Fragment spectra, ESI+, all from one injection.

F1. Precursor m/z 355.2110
355.2113:100[C19H31O6+ precursor] 189.1118:28[C9H17O4+] 175.0967:60[C8H15O4+] 167.1062:12[C10H15O2+] 167.0703:20[C9H11O3+] 157.0858:19[C8H13O3+] 153.0908:11[C9H13O2+] 149.0960:12[C10H13O+] 139.0756:38[C8H11O2+] 129.0911:17[C7H13O2+] 127.1117:14[C8H15O+] 125.0961:47[C8H13O+] 111.0805:44[C7H11O+] 109.0647:11[C7H9O+] 107.0856:16[C8H11+] 97.1012:32[C7H13+] 95.0854:24[C7H11+] 93.0699:20[C7H9+] 83.0857:61[C6H11+] 81.0698:18[C6H9+] 67.0544:14[C5H7+] 55.0547:25[C4H7+]
ID: Tentative composition C19H31O6+. Confidence 0.88. Retention 4.1 min.

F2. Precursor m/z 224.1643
224.1650:6[C13H22NO2+ precursor] 206.1542:30[C13H20NO+] 205.1228:6 203.0297:4 188.1435:17[C13H18N+] 146.0965:11[C10H12N+] 143.1068:59[C8H15O2+] 134.0965:100[C9H12N+] 125.0962:37[C8H13O+] 123.0803:4[C8H11O+] 109.0648:5[C7H9O+] 108.0809:6[C7H10N+] 107.0856:21[C8H11+] 105.0336:16[C7H5O+] 99.0442:6[C5H7O2+] 97.1013:11[C7H13+] 95.0858:5[C7H11+] 93.0699:6[C7H9+] 85.0650:6[C5H9O+] 81.0703:5[C6H9+] 71.0495:9[C4H7O+] 69.0339:6[C4H5O+]
ID: Ion formula C13H22NO2+; adduct and structure open. Confidence 1.00. Retention 4.2 min.

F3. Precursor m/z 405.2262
405.2288:100[C23H33O6+ precursor] 197.0133:6 163.0751:6[C10H11O2+] 161.0963:6[C11H13O+] 151.1118:7[C10H15O+] 149.0964:33[C10H13O+] 137.0965:5[C9H13O+] 135.0807:15[C9H11O+] 133.1013:6[C10H13+] 127.1120:6[C8H15O+] 127.0757:13[C7H11O2+] 125.0962:12[C8H13O+] 123.0808:5[C8H11O+] 119.0858:10[C9H11+] 109.0650:7[C7H9O+] 107.0857:13[C8H11+] 105.0338:12[C7H5O+] 99.0441:6[C5H7O2+] 93.0702:7[C7H9+] 83.0493:6[C5H7O+] 81.0703:13[C6H9+] 71.0494:6[C4H7O+]
ID: Tentative composition C23H33O6+. Confidence 0.84. Retention 4.2 min.

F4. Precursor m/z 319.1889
319.1887:100[C19H27O4+ precursor] 301.1791:7[C19H25O3+] 163.1125:2[C11H15O+] 151.0755:3[C9H11O2+] 149.0964:8[C10H13O+] 145.1015:6[C11H13+] 135.0806:3[C9H11O+] 133.1013:6[C10H13+] 125.0962:3[C8H13O+] 125.0596:2[C7H9O2+] 123.0806:3[C8H11O+] 121.1014:3[C9H13+] 119.0857:7[C9H11+] 109.0650:7[C7H9O+] 107.0855:5[C8H11+] 105.0700:3[C8H9+] 105.0338:3[C7H5O+] 97.0648:5[C6H9O+] 95.0855:6[C7H11+] 95.0495:2[C6H7O+] 93.0700:6[C7H9+] 81.0703:5[C6H9+]
ID: Ion formula C19H27O4+; adduct and structure open. Confidence 0.93. Retention 4.3 min.

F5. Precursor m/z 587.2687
287.1647:7[C18H23O3+] 227.1436:16[C16H19O+] 209.1329:10[C16H17+] 181.1011:7[C14H13+] 159.1174:9[C12H15+] 145.1013:17[C11H13+] 143.0855:7[C11H11+] 131.0857:8[C10H11+] 129.0545:8[C6H9O3+] 121.0649:9[C8H9O+] 119.0856:7[C9H11+] 117.0702:8[C9H9+] 107.0491:16[C7H7O+] 95.0493:8[C6H7O+] 93.0699:11[C7H9+] 91.0542:15[C7H7+] 89.0597:13[C4H9O2+] 81.0701:8[C6H9+] 81.0338:12[C5H5O+] 79.0545:13[C6H7+] 69.0339:100[C4H5O+] 67.0545:7[C5H7+]
ID: Ion formula C28H43O13+; adduct and structure open. Confidence 0.95. Retention 4.4 min.

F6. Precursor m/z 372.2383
372.2382:84[C19H34NO6+ precursor] 354.2278:100[C19H32NO5+] 310.2380:41[C18H32NO3+] 308.2218:35[C18H30NO3+] 284.2212:28[C16H30NO3+] 210.1489:37[C12H20NO2+] 182.1172:46[C10H16NO2+] 175.0968:33[C8H15O4+] 172.1337:100[C9H18NO2+] 154.1228:39[C9H16NO+] 140.1069:32[C8H14NO+] 125.0963:63[C8H13O+] 111.0807:36[C7H11O+] 109.1014:45[C8H13+] 97.1014:37[C7H13+] 95.0856:40[C7H11+] 83.0857:70[C6H11+] 81.0702:39[C6H9+] 71.0860:29[C5H11+] 69.0702:34[C5H9+] 67.0545:43[C5H7+] 55.0547:32[C4H7+]
ID: Tentative composition C19H34NO6+. This ion alone may not settle the call. Confidence 0.85. Retention 4.4 min.

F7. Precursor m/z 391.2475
391.2479:100[C23H35O5+ precursor] 163.1117:12[C11H15O+] 161.0963:8[C11H13O+] 153.0914:8[C9H13O2+] 151.1119:5[C10H15O+] 149.0958:6[C10H13O+] 149.0601:10[C9H9O2+] 145.1010:9[C11H13+] 127.1116:10[C8H15O+] 125.0963:8[C8H13O+] 125.0601:5[C7H9O2+] 123.0804:11[C8H11O+] 121.1011:5[C9H13+] 119.0855:9[C9H11+] 109.0650:14[C7H9O+] 107.0857:11[C8H11+] 99.0805:5[C6H11O+] 99.0443:15[C5H7O2+] 97.0649:5[C6H9O+] 95.0855:10[C7H11+] 93.0701:11[C7H9+] 71.0496:9[C4H7O+]
ID: Ion formula C23H35O5+; adduct and structure open. Confidence 1.00. Retention 4.5 min.

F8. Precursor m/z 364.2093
364.2110:100[C18H31NNaO5+ precursor] 265.1413:3[C13H22NaO4+] 193.1227:3[C12H17O2+] 151.1119:3[C10H15O+] 135.0806:2[C9H11O+] 133.1013:4[C10H13+] 127.1119:6[C8H15O+] 123.0801:4[C8H11O+] 123.0418:4[C5H8NaO2+] 121.1012:4[C9H13+] 119.0856:2[C9H11+] 109.1012:3[C8H13+] 109.0649:4[C7H9O+] 107.0856:6[C8H11+] 99.0802:3[C6H11O+] 99.0442:4[C5H7O2+] 95.0857:6[C7H11+] 95.0492:3[C6H7O+] 93.0699:4[C7H9+] 85.0649:3[C5H9O+] 81.0701:4[C6H9+] 71.0495:4[C4H7O+]
ID: Ion formula C18H31NNaO5+; adduct and structure open. This ion alone may not settle the call. Confidence 0.96. Retention 4.5 min.

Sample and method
Mass spectrometer: Q Exactive
Run type: blank
Method: C18 RP-UHPLC Q Exactive positive
Study: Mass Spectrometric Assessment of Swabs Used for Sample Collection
Keywords: Swab, metabolomics, GNPS, feces
Accession: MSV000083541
